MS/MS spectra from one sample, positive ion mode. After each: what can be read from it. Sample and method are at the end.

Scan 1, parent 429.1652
5-20% at m/z 176.070 [C10H10NO2+].
above 20% of base peak at m/z 351.133 [C20H19N2O4+ (C2H6O3 lost)], 369.144 [C20H21N2O5+ (C2H4O2 lost)], 429.165 [C22H25N2O7+ (precursor)].
ID: Likely formula C22H24N2O7 ([M+H]+, ion C22H25N2O7+). Observed at 3.7 min.

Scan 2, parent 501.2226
below 5% at m/z 381.181 [C22H25N2O4+], 423.192 [C24H27N2O5+ (C2H6O3 lost)], 483.210.
5-20% at m/z 411.191 [C23H27N2O5+ (C3H6O3 lost)].
above 20% of base peak at m/z 441.201 [C24H29N2O6+ (C2H4O2 lost)], 501.222 [C26H33N2O8+ (precursor)].
ID: Likely formula C26H32N2O8 ([M+H]+, ion C26H33N2O8+). Observed at 3.6 min.

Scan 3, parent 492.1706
5-20% at m/z 127.039 [C6H7O3+], 133.050 [C5H9O4+], 145.049 [C6H9O4+].
above 20% of base peak at m/z 73.029 [C3H5O2+], 85.029 [C4H5O2+], 97.029 [C5H5O2+], 115.039 [C5H7O3+], 135.044 [C8H7O2+], 163.039 [C9H7O3+], 181.049 [C9H9O4+].
ID: Likely formula C20H26O13 ([M+NH4]+, ion C20H30NO13+). Class: Organooxygen compounds. Observed at 3.9 min.
Possible structures for C20H26O13 [M+NH4]+ (probability): COC(=O)c1ccccc1C(=O)OC1OC(COC2OCC(O)C(O)C2O)C(O)C(O)C1O (in silico) 0.14; not listed 0.86

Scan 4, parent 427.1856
below 5% at m/z 141.971, 229.094, 302.103 [C16H16NO5+], 367.164 [C21H23N2O4+ (C2H4O2 lost)], 381.181 [C22H25N2O4+ (CH2O2 lost)], 386.179, 409.175 [C23H25N2O5+ (H2O lost)].
5-20% at m/z 122.096 [C8H12N+], 320.111.
above 20% of base peak at m/z 427.185 [C23H27N2O6+ (precursor)].
ID: Ion formula C23H27N2O6+; adduct and structure open. Observed at 3.6 min.

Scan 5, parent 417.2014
below 5% at m/z 160.075 [C10H10NO+], 162.055 [C9H8NO2+], 313.153.
5-20% at m/z 110.097 [C7H12N+], 270.133 [C13H20NO5+], 272.148 [C13H22NO5+], 371.195 [C21H27N2O4+ (CH2O2 lost)].
above 20% of base peak at m/z 204.065 [C11H10NO3+], 214.143 [C11H20NO3+], 417.202 [C22H29N2O6+ (precursor)].
ID: Likely formula C22H28N2O6 ([M+H]+, ion C22H29N2O6+). Observed at 3.6 min.
Possible structures for C22H28N2O6 [M+H]+ (probability): CCC1CN2C(C(=O)O)Cc3c([nH]c4ccc(O)cc34)C2CC1C(CO)C(=O)OC 0.44; not listed 0.56

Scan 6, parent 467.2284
below 5% at m/z 144.081 [C10H10N+], 269.113 [C12H17N2O5+], 435.202 [C24H27N4O4+ (CH4O lost)].
5-20% at m/z 68.050 [C4H6N+], 156.081 [C11H10N+], 170.096 [C12H12N+], 182.096 [C13H12N+], 251.154 [C17H19N2+].
above 20% of base peak at m/z 199.123 [C13H15N2+], 467.228 [C25H31N4O5+ (precursor)].
ID: Likely formula C25H30N4O5 ([M+H]+, ion C25H31N4O5+). Observed at 3.9 min.

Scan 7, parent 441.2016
below 5% at m/z 108.081 [C7H10N+], 134.096 [C9H12N+], 316.117 [C17H18NO5+], 381.180 [C22H25N2O4+ (C2H4O2 lost)], 382.185, 409.175 [C23H25N2O5+ (CH4O lost)].
5-20% at m/z 122.096 [C8H12N+], 334.128 [C17H20NO6+], 423.190 [C24H27N2O5+ (H2O lost)].
above 20% of base peak at m/z 441.201 [C24H29N2O6+ (precursor)].
ID: Likely formula C24H28N2O6 ([M+H]+, ion C24H29N2O6+). Observed at 3.7 min.

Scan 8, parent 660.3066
below 5% at m/z 81.071 [C6H9+], 87.045 [C4H7O2+].
5-20% at m/z 97.029 [C5H5O2+], 115.039 [C5H7O3+], 123.117 [C9H15+], 133.049 [C5H9O4+], 151.112 [C10H15O+].
above 20% of base peak at m/z 169.122 [C10H17O2+], 187.133 [C10H19O3+].
ID: Likely formula C27H46O17 ([M+NH4]+, ion C27H50NO17+). Observed at 4.0 min.

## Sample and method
Species: Phyla scaberrima
Instrument: Orbitrap Fusion
Sample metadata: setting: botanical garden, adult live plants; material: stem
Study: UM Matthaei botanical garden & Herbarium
